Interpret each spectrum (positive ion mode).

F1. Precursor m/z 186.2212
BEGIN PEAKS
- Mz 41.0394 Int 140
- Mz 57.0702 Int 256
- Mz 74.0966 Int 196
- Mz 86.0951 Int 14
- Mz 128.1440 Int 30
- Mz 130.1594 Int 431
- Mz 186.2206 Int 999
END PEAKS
Putatively Tributylamine (C12H27N, [M+H]+): CCCCN(CCCC)CCCC. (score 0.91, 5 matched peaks).
Peaks: m/z 186.2206 C12H28N+ (precursor) | m/z 130.1594 C8H20N+ (C4H8 lost) | m/z 128.1440 C8H18N+ (C4H10 lost) | m/z 74.0966 C4H12N+ (C8H16 lost) | m/z 57.0702 C4H9+ (C8H19N lost)

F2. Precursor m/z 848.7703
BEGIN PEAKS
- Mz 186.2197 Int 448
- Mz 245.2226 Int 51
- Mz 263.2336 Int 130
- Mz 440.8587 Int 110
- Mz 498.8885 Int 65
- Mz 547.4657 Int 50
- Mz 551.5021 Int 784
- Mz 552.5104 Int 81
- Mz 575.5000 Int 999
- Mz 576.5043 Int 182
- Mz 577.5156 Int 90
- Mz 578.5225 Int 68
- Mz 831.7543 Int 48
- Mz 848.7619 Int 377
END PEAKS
Lipid: TG 50:2 (C53H98O6, [M+NH4]+).
Peaks: m/z 848.7619 C53H102NO6+ (precursor) | m/z 577.5156 C37H69O4+ | m/z 575.5000 C37H67O4+ | m/z 551.5021 C35H67O4+

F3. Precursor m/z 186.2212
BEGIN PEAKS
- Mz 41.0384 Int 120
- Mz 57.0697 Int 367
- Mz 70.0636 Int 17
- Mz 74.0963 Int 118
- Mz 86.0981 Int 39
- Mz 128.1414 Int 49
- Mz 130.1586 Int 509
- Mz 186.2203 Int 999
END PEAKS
Ion formula C12H28N+; adduct and structure open.
Peaks: m/z 186.2203 C12H28N+ (precursor) | m/z 130.1586 C8H20N+ (C4H8 lost) | m/z 74.0963 C4H12N+ (C8H16 lost) | m/z 57.0697 C4H9+ (C8H19N lost) | m/z 41.0384 C3H5+ (C9H23N lost)

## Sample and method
Organism or sample type: Homo sapiens
Instrument: 6545 Q-TOF LC/MS
Study: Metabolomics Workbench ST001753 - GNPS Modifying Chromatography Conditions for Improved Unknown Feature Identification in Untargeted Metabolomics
